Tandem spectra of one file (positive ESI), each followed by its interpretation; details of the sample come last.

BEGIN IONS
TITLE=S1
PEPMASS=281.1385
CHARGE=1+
57.0344 10 C3H5O+
69.0344 13 C4H5O+
79.0549 19 C6H7+
81.0706 15 C6H9+
91.0548 34 C7H7+
93.0704 18 C7H9+
95.0861 10 C7H11+
105.0703 100 C8H9+
107.0861 27 C8H11+
109.0288 12 C6H5O2+
119.0859 13 C9H11+
133.0651 11 C9H9O+
133.1013 96 C10H13+
143.0706 30 C7H11O3+
151.0753 12 C9H11O2+
161.0963 81 C11H13O+
163.1119 15 C11H15O+
179.1067 11 C11H15O2+
189.0912 29 C12H13O2+
253.1439 11 C14H21O4+
263.1281 13 C15H19O4+
281.1388 44 precursor
END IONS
Ion formula C15H21O5+; adduct and structure open. (p = 1.00). Collision energy 27.5.

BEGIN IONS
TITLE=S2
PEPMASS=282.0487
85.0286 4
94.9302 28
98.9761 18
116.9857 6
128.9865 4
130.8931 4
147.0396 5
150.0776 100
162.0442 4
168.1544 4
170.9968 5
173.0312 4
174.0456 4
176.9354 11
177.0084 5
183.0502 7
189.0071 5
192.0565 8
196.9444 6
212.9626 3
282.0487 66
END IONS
Not annotated. Collision energy 27.5.

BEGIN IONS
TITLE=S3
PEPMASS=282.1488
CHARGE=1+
79.0549 29 C6H7+
93.0703 3 C7H9+
103.0546 69 C8H7+
105.0702 4 C8H9+
107.0495 34 C7H7O+
118.0653 4 C8H8N+
119.0731 3
131.0492 24 C9H7O+
134.0965 60 C9H12N+
149.0599 2
282.1487 100 precursor
END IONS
Ion formula C18H20NO2+; adduct and structure open. (p = 0.99). Collision energy 27.5.

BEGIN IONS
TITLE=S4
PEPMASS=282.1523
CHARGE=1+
55.0552 2 C4H7+
58.9959 5 C2H3S+
67.0551 4 C5H7+
79.0549 4 C6H7+
81.0706 4 C6H9+
86.9905 4 C3H3OS+
91.0550 2 C7H7+
93.0705 3 C7H9+
95.0861 3 C7H11+
105.0704 4 C8H9+
107.0860 3 C8H11+
108.0812 25 C7H10N+
109.0290 3 C6H5O2+
112.0219 2 C5H6NS+
122.0968 5 C8H12N+
133.1012 2 C10H13+
166.0686 5 C9H12NS+
176.1435 4 C12H18N+
178.1592 4 C12H20N+
180.0846 2 C10H14NS+
212.0741 29 C10H14NO2S+
282.1523 100 precursor
END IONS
Ion formula C15H24NO2S+; adduct and structure open. Class: Carboxylic acids and derivatives. (p = 0.98). Collision energy 27.5.

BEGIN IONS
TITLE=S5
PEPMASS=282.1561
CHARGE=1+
71.0499 9 C4H7O+
110.0353 3 C4H4N3O+
113.0964 4 C7H13O+
120.0810 3
152.0568 100 C5H6N5O+
153.0408 9 C5H5N4O2+
282.1553 8 precursor
END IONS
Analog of Omaciclovir (Nc1nc(=O)c2ncn(CC(CO)CCO)c2[nH]1); mass difference +28.0313, +C2H4. So [M+H]+ of C12H19N5O3. Treat the relationship as a lead only. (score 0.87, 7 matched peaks). Collision energy 27.5.

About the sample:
Study organism: Raphanus sativus
Mass spectrometer: Q Exactive
Dataset: Reference metabolome of Raphanus sativus, several tissues, redundant spectra removed
